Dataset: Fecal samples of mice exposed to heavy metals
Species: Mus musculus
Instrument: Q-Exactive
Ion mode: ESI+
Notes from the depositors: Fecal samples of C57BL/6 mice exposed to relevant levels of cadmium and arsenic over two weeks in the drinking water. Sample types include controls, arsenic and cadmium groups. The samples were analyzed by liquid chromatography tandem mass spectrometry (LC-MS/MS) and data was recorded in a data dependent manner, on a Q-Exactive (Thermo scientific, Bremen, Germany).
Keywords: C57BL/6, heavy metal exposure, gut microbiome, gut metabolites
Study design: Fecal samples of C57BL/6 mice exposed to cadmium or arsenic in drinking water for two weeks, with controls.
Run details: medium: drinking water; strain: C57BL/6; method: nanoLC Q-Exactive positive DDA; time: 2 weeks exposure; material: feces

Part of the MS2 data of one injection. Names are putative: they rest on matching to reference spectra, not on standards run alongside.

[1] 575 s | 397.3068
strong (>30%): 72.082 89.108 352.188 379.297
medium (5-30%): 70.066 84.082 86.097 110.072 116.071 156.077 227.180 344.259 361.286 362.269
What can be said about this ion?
C22H41N2O4+; most likely C22H40N2O4 as [M+H]+. No structure assigned.
Annotated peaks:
379.297: C22H39N2O3+ (H2O lost)
362.269: C22H36NO3+ (H2O + NH3 lost)
361.286: C22H37N2O2+ (2 H2O lost)
344.259: C22H34NO2+ (2 H2O + NH3 lost)
116.071: C5H10NO2+
89.108: C4H13N2+
86.097: C5H12N+
84.082: C5H10N+
72.082: C4H10N+
70.066: C4H8N+

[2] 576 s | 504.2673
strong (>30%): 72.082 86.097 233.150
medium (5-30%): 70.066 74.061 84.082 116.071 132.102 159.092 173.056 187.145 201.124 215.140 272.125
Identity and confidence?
C21H38N5O9+; most likely C21H37N5O9 as [M+H]+. No structure assigned.
Annotated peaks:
272.125: C11H18N3O5+
233.150: C10H21N2O4+
215.140: C10H19N2O3+
201.124: C9H17N2O3+
187.145: C9H19N2O2+
173.056: C6H9N2O4+
159.092: C10H11N2+
132.102: C6H14NO2+
116.071: C5H10NO2+
86.097: C5H12N+
84.082: C5H10N+
74.061: C3H8NO+
72.082: C4H10N+
70.066: C4H8N+

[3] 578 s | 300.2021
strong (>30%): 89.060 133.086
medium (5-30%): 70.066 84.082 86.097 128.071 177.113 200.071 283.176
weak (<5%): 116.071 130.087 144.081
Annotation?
[M+NH4]+ of C12H26O7: Hexaethylene glycol, OCCOCCOCCOCCOCCOCCO, or an isomer much like it. Likely class: Organooxygen compounds.
Structure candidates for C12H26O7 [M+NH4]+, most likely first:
Hexaethylene glycol, OCCOCCOCCOCCOCCOCCO 45%
none of these 55%
Annotated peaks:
283.176: C12H27O7+ (NH3 lost)
133.086: C6H13O3+
89.060: C4H9O2+

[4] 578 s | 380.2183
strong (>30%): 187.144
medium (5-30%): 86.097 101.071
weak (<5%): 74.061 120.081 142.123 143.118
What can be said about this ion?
C19H30N3O5+; most likely C19H29N3O5 as [M+H]+. No structure assigned. Likely class: Polypeptides.
Structure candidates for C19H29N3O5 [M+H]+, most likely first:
Thr-Ile-Phe, CCC(C)C(NC(=O)C(N)C(C)O)C(=O)NC(Cc1ccccc1)C(=O)O 44%
Thr-Leu-Phe, CC(C)CC(NC(=O)C(N)C(C)O)C(=O)NC(Cc1ccccc1)C(=O)O 7%
none of these 49%
Annotated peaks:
187.144: C9H19N2O2+
143.118: C7H15N2O+
142.123: C8H16NO+
120.081: C8H10N+
101.071: C4H9N2O+
86.097: C5H12N+
74.061: C3H8NO+

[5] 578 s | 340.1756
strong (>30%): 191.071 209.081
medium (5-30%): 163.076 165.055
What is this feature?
The ion is C17H26NO6+. Likely class: Carboxylic acids and derivatives.
Annotated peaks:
209.081: C11H13O4+
191.071: C11H11O3+
165.055: C9H9O3+
163.076: C10H11O2+

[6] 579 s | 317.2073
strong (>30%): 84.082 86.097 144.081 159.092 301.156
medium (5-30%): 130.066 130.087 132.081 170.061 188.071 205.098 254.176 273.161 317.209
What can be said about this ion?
C15H29N2O5+; most likely C15H28N2O5 as [M+H]+. No structure assigned.
Structure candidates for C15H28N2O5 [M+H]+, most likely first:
9-[[(5S)-5-amino-5-carboxypentyl]amino]-9-oxononanoic acid, NC(CCCCNC(=O)CCCCCCCC(=O)O)C(=O)O 19%
9-[[(1S)-5-amino-1-carboxypentyl]amino]-9-oxononanoic acid, NCCCCC(NC(=O)CCCCCCCC(=O)O)C(=O)O (in silico) 6%
none of these 75%
Annotated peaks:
317.209: C15H29N2O5+ precursor
254.176: C14H24NO3+ (CH5NO2 lost)
170.061: C11H8NO+
159.092: C10H11N2+
144.081: C10H10N+
132.081: C9H10N+
130.087: C6H12NO2+
130.066: C9H8N+
86.097: C5H12N+
84.082: C5H10N+

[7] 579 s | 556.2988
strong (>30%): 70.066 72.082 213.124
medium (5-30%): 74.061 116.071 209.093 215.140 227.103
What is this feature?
The ion is C25H42N5O9+. Likely class: Polypeptides.
Annotated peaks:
227.103: C10H15N2O4+
215.140: C10H19N2O3+
213.124: C10H17N2O3+
209.093: C10H13N2O3+
116.071: C5H10NO2+
74.061: C3H8NO+
72.082: C4H10N+
70.066: C4H8N+

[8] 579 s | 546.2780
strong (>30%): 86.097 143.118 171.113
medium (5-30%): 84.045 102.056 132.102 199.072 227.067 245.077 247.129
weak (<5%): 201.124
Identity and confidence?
The ion is C23H40N5O10+.
Annotated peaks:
247.129: C10H19N2O5+
245.077: C9H13N2O6+
227.067: C9H11N2O5+
201.124: C9H17N2O3+
199.072: C8H11N2O4+
171.113: C8H15N2O2+
143.118: C7H15N2O+
132.102: C6H14NO2+
102.056: C4H8NO2+
86.097: C5H12N+
84.045: C4H6NO+

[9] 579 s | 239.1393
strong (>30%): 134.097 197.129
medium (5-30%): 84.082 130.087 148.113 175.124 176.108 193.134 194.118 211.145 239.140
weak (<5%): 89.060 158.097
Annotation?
C12H19N2O3+; most likely C12H18N2O3 as [M+H]+. No structure assigned.
Structure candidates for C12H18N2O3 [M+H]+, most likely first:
CC(=O)NC(CCCCn1cccc1)C(=O)O (in silico) 13%
CC(=O)c1cccn1CCCCC(N)C(=O)O (in silico) 6%
none of these 81%
Annotated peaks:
239.140: C12H19N2O3+ precursor
211.145: C11H19N2O2+ (CO lost)
197.129: C10H17N2O2+ (C2H2O lost)
194.118: C11H16NO2+ (CH3NO lost)
193.134: C11H17N2O+ (CH2O2 lost)
176.108: C11H14NO+ (CH5NO2 lost)
175.124: C11H15N2+ (CH2O2 + H2O lost)
158.097: C11H12N+ (CH7NO3 lost)
148.113: C10H14N+ (C2H5NO3 lost)
134.097: C9H12N+
130.087: C6H12NO2+
84.082: C5H10N+

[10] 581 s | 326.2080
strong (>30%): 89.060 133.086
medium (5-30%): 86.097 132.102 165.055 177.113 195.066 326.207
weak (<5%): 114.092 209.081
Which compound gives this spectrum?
Best ion formula, uncertain: C16H28N3O4+.
Annotated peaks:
326.207: C16H28N3O4+ precursor
209.081: C11H13O4+
195.066: C10H11O4+
165.055: C9H9O3+
132.102: C6H14NO2+
114.092: C6H12NO+
86.097: C5H12N+

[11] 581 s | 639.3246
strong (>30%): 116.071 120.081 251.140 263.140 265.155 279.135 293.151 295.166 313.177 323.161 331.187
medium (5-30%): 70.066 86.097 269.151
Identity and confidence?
C30H47N4O11+; most likely C30H46N4O11 as [M+H]+. No structure assigned. Likely class: Carboxylic acids and derivatives.
Structure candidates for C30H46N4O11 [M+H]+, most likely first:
CC(C)CC(NC(=O)C(NCC(=O)C(O)C(O)C(O)CO)C(C)O)C(=O)NC(Cc1ccccc1)C(=O)N1CCCC1C(=O)O (in silico) 18%
none of these 82%
Annotated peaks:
331.187: C15H27N2O6+
323.161: C16H23N2O5+
313.177: C15H25N2O5+
295.166: C15H23N2O4+
293.151: C15H21N2O4+
279.135: C14H19N2O4+
269.151: C13H21N2O4+
265.155: C14H21N2O3+
263.140: C14H19N2O3+
251.140: C13H19N2O3+
120.081: C8H10N+
116.071: C5H10NO2+
86.097: C5H12N+
70.066: C4H8N+

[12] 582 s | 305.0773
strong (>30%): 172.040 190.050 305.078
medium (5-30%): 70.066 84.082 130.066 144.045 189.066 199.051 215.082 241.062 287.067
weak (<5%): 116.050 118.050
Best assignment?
C14H13N2O6+; most likely C14H12N2O6 as [M+H]+. No structure assigned.
Structure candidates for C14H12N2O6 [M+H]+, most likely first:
2-(2-oxo-1,2-dihydroquinoline-4-carboxamido)succinic acid, O=C(O)CC(NC(=O)c1cc(O)nc2ccccc12)C(=O)O 18%
none of these 82%
Annotated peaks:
305.078: C14H13N2O6+ precursor
287.067: C14H11N2O5+ (H2O lost)
241.062: C13H9N2O3+ (CH2O2 + H2O lost)
215.082: C12H11N2O2+ (C2H2O4 lost)
199.051: C11H7N2O2+
190.050: C10H8NO3+
189.066: C10H9N2O2+
172.040: C10H6NO2+
144.045: C9H6NO+
130.066: C9H8N+
118.050: C4H8NO3+
116.050: C8H6N+
70.066: C4H8N+

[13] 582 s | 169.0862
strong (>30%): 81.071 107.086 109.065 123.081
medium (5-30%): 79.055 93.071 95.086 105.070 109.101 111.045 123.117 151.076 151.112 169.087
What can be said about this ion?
The ion is C9H13O3+. May be an in-source fragment.
Annotated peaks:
169.087: C9H13O3+ precursor
151.076: C9H11O2+ (H2O lost)
123.081: C8H11O+ (CH2O2 lost)
111.045: C6H7O2+ (C3H6O lost)
109.065: C7H9O+ (C2H4O2 lost)
107.086: C8H11+ (CH2O3 lost)
105.070: C8H9+ (CH2O2 + H2O lost)
95.086: C7H11+ (C2H2O3 lost)
93.071: C7H9+ (C2H4O3 lost)
81.071: C6H9+ (C3H4O3 lost)
79.055: C6H7+ (C3H6O3 lost)

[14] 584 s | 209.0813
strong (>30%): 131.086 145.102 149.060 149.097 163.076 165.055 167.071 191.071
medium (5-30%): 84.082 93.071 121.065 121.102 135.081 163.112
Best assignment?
The ion is best explained as C11H13O4+.
Annotated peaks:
191.071: C11H11O3+ (H2O lost)
167.071: C9H11O3+ (C2H2O lost)
165.055: C9H9O3+ (C2H4O lost)
163.076: C10H11O2+ (CH2O2 lost)
149.060: C9H9O2+ (C2H4O2 lost)
135.081: C9H11O+ (C2H2O3 lost)
131.086: C10H11+ (CH2O4 lost)
121.102: C9H13+ (C2O4 lost)
121.065: C8H9O+ (C3H4O3 lost)
93.071: C7H9+

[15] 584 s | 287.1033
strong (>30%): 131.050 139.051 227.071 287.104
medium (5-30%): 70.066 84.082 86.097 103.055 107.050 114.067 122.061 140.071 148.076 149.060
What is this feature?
Ion C15H15N2O4+; neutral C15H14N2O4, RDBE 10; structure open.
Annotated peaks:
287.104: C15H15N2O4+ precursor
227.071: C14H11O3+ (CH4N2O lost)
149.060: C9H9O2+
148.076: C9H10NO+
140.071: C7H10NO2+
139.051: C6H7N2O2+
131.050: C9H7O+
122.061: C7H8NO+
107.050: C7H7O+
103.055: C8H7+
84.082: C5H10N+
70.066: C4H8N+

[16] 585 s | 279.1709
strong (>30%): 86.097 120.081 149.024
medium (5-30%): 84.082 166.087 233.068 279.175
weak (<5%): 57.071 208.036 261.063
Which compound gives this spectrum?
C15H22N2O3, [M+H]+: H-Leu-Phe-OH or an isomer (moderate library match). CC(C)CC(N)C(=O)NC(Cc1ccccc1)C(=O)O.
Annotated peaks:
166.087: C9H12NO2+
149.024: C8H5O3+
120.081: C8H10N+
86.097: C5H12N+
84.082: C5H10N+

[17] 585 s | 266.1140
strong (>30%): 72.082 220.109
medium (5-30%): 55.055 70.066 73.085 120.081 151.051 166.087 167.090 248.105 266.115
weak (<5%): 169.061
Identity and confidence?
The ion is C12H16N3O4+.
Annotated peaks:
266.115: C12H16N3O4+ precursor
248.105: C12H14N3O3+ (H2O lost)
220.109: C11H14N3O2+ (CH2O2 lost)
169.061: C7H9N2O3+ (C5H7NO lost)
166.087: C9H12NO2+
151.051: C7H7N2O2+
120.081: C8H10N+
72.082: C4H10N+
70.066: C4H8N+
55.055: C4H7+

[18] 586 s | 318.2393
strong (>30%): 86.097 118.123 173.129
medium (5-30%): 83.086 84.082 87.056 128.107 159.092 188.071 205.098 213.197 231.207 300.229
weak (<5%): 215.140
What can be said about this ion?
C15H32N3O4+; most likely C15H31N3O4 as [M+H]+. No structure assigned.
Annotated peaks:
300.229: C15H30N3O3+ (H2O lost)
231.207: C12H27N2O2+ (C3H5NO2 lost)
215.140: C10H19N2O3+
213.197: C12H25N2O+
173.129: C8H17N2O2+
159.092: C10H11N2+
128.107: C7H14NO+
118.123: C6H16NO+
87.056: C3H7N2O+
86.097: C5H12N+
84.082: C5H10N+
83.086: C6H11+

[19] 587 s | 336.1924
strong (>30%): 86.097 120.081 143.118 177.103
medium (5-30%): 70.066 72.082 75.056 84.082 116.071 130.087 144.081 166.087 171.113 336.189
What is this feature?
C17H26N3O4+; most likely C17H25N3O4 as [M+H]+. No structure assigned.
Annotated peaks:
177.103: C10H13N2O+
171.113: C8H15N2O2+
166.087: C9H12NO2+
144.081: C10H10N+
143.118: C7H15N2O+
130.087: C6H12NO2+
120.081: C8H10N+
116.071: C5H10NO2+
86.097: C5H12N+
84.082: C5H10N+
75.056: C2H7N2O+
72.082: C4H10N+
70.066: C4H8N+

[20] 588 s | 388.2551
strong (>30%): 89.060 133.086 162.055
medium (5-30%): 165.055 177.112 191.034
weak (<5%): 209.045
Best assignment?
The ion is C16H38NO9+. Likely class: Organooxygen compounds.
Annotated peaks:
177.112: C8H17O4+
165.055: C9H9O3+
162.055: C9H8NO2+
133.086: C6H13O3+
89.060: C4H9O2+

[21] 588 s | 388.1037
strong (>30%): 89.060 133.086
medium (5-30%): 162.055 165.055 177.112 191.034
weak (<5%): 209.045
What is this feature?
Best ion formula, uncertain: C19H18NO8+.
Annotated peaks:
209.045: C10H9O5+
191.034: C10H7O4+
165.055: C9H9O3+
162.055: C9H8NO2+
89.060: C4H9O2+

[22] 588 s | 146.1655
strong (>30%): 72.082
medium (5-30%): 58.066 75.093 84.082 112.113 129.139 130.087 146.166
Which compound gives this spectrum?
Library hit: spermidine; C7H19N3; [M+H]+; NCCCCNCCCN. A positional isomer or stereoisomer could give the same spectrum.
Annotated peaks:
146.166: C7H20N3+ precursor
129.139: C7H17N2+ (NH3 lost)
75.093: C3H11N2+ (C4H9N lost)
72.082: C4H10N+ (C3H10N2 lost)
58.066: C3H8N+ (C4H12N2 lost)

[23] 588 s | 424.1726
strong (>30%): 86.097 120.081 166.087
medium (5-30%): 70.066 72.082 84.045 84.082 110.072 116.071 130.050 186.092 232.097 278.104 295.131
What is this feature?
C19H26N3O8+; most likely C19H25N3O8 as [M+H]+. No structure assigned.
Structure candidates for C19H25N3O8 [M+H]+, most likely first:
NC(CCC(=O)NC(CCC(=O)NC(Cc1ccccc1)C(=O)O)C(=O)O)C(=O)O (in silico) 17%
NC(CCC(=O)NC(CCC(=O)O)C(=O)NC(Cc1ccccc1)C(=O)O)C(=O)O (in silico) 3%
none of these 80%
Annotated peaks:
295.131: C14H19N2O5+
278.104: C14H16NO5+
232.097: C13H14NO3+
186.092: C12H12NO+
166.087: C9H12NO2+
130.050: C5H8NO3+
120.081: C8H10N+
116.071: C5H10NO2+
110.072: C5H8N3+
86.097: C5H12N+
84.082: C5H10N+
84.045: C4H6NO+
72.082: C4H10N+
70.066: C4H8N+

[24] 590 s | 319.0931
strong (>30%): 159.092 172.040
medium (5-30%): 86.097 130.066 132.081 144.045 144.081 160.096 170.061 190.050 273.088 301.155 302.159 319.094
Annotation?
C15H15N2O6+; most likely C15H14N2O6 as [M+H]+. No structure assigned.
Structure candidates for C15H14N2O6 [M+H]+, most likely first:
N#CC(=Cc1ccc(O)cc1)C(=O)NC(CCC(=O)O)C(=O)O (in silico) 12%
O=C(O)CCC(NC(=O)c1cc(=O)[nH]c2ccccc12)C(=O)O (in silico) 7%
none of these 81%
Annotated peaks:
319.094: C15H15N2O6+ precursor
273.088: C14H13N2O4+ (CH2O2 lost)
190.050: C10H8NO3+
172.040: C10H6NO2+
170.061: C11H8NO+
159.092: C10H11N2+
144.081: C10H10N+
144.045: C9H6NO+
132.081: C9H10N+
130.066: C9H8N+

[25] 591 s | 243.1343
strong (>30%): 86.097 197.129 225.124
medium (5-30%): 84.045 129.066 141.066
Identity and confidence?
The ion is C11H19N2O4+. Likely class: Carboxylic acids and derivatives.
Annotated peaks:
225.124: C11H17N2O3+ (H2O lost)
197.129: C10H17N2O2+ (CH2O2 lost)
141.066: C6H9N2O2+
129.066: C5H9N2O2+
86.097: C5H12N+
84.045: C4H6NO+

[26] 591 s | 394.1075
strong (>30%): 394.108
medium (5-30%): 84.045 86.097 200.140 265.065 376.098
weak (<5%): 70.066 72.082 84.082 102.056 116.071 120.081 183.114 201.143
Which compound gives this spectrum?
Best ion formula, uncertain: C17H20N3O6S+.
Annotated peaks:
394.108: C17H20N3O6S+ precursor
376.098: C17H18N3O5S+ (H2O lost)
265.065: C12H13N2O3S+
183.114: C9H15N2O2+
120.081: C8H10N+
116.071: C5H10NO2+
102.056: C4H8NO2+
86.097: C5H12N+
84.082: C5H10N+
84.045: C4H6NO+
72.082: C4H10N+
70.066: C4H8N+

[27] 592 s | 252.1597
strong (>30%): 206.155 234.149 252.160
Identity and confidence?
C14H22NO3+; most likely C14H21NO3 as [M+H]+. No structure assigned.
Structure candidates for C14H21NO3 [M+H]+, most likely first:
CC(C)CC(NCCc1ccc(O)cc1)C(=O)O 10%
8-(5-hydroxy-6-methyl-2-pyridinyl)octanoic acid, Cc1nc(CCCCCCCC(=O)O)ccc1O 6%
2-[(2-hydroxy-2-phenylethyl)amino]-4-methylpentanoic acid, CC(C)CC(NCC(O)c1ccccc1)C(=O)O 5%
none of these 79%
Annotated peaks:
252.160: C14H22NO3+ precursor
234.149: C14H20NO2+ (H2O lost)
206.155: C13H20NO+ (CH2O2 lost)

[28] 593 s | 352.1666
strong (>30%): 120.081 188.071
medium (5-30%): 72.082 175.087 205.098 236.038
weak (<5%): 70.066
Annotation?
[M+H]+, C20H21N3O3, NC(Cc1ccccc1)C(=O)NC(Cc1c[nH]c2ccccc12)C(=O)O, H-phe-trp-oh [level 2].
Annotated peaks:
205.098: C11H13N2O2+
188.071: C11H10NO2+
175.087: C10H11N2O+
120.081: C8H10N+ phenylalanine immonium
72.082: C4H10N+
70.066: C4H8N+

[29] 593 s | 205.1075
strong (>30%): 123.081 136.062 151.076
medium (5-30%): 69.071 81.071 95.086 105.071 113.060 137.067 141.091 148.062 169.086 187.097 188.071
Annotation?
C9H17O5+; most likely C9H16O5 as [M+H]+. No structure assigned.
Annotated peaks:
187.097: C9H15O4+ (H2O lost)
169.086: C9H13O3+ (2 H2O lost)
151.076: C9H11O2+ (3 H2O lost)
141.091: C8H13O2+ (CH2O2 + H2O lost)
123.081: C8H11O+ (CH6O4 lost)
113.060: C6H9O2+ (C3H8O3 lost)
105.071: C8H9+
95.086: C7H11+
81.071: C6H9+
69.071: C5H9+

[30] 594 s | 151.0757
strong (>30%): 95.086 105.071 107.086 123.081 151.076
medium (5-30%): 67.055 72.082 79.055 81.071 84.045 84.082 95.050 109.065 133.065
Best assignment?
Level 4: C9H11O2+. Co-elutes with 29, which gives this ion as a fragment: possibly formed in the source.
Annotated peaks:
151.076: C9H11O2+ precursor
133.065: C9H9O+ (H2O lost)
123.081: C8H11O+ (CO lost)
109.065: C7H9O+ (C2H2O lost)
107.086: C8H11+ (CO2 lost)
105.071: C8H9+ (CH2O2 lost)
95.086: C7H11+ (C2O2 lost)
95.050: C6H7O+ (C3H4O lost)
81.071: C6H9+ (C3H2O2 lost)
79.055: C6H7+ (C3H4O2 lost)
67.055: C5H7+ (C4H4O2 lost)

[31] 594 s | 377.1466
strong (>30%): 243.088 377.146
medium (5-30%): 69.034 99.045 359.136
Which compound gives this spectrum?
Neutral formula C17H20N4O6 ([M+H]+); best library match Riboflavin, SMILES Cc1cc2nc3c(=O)[nH]c(=O)nc-3n(CC(O)C(O)C(O)CO)c2cc1C.
Annotated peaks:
377.146: C17H21N4O6+ precursor
359.136: C17H19N4O5+ (H2O lost)
99.045: C5H7O2+
69.034: C4H5O+

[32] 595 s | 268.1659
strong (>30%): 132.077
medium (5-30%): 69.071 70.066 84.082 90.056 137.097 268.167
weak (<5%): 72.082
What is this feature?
C13H22N3O3+; most likely C13H21N3O3 as [M+H]+. No structure assigned.
Annotated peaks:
268.167: C13H22N3O3+ precursor
137.097: C9H13O+
132.077: C4H10N3O2+
90.056: C3H8NO2+
84.082: C5H10N+
72.082: C4H10N+
70.066: C4H8N+
69.071: C5H9+

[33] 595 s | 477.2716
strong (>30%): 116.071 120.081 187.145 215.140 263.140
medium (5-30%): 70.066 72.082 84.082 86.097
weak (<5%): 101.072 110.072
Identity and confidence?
C24H37N4O6+; most likely C24H36N4O6 as [M+H]+. No structure assigned. Likely class: Polypeptides.
Structure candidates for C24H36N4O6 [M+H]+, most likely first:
CCC(C)C(NC(=O)C(N)C(C)O)C(=O)NC(Cc1ccccc1)C(=O)N1CCCC1C(=O)O (in silico) 19%
CC(C)CC(NC(=O)C(N)C(C)O)C(=O)NC(Cc1ccccc1)C(=O)N1CCCC1C(=O)O (in silico) 3%
none of these 78%
Annotated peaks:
263.140: C14H19N2O3+
215.140: C10H19N2O3+
187.145: C9H19N2O2+
120.081: C8H10N+
116.071: C5H10NO2+
110.072: C5H8N3+
101.072: C4H9N2O+
86.097: C5H12N+
84.082: C5H10N+
72.082: C4H10N+
70.066: C4H8N+
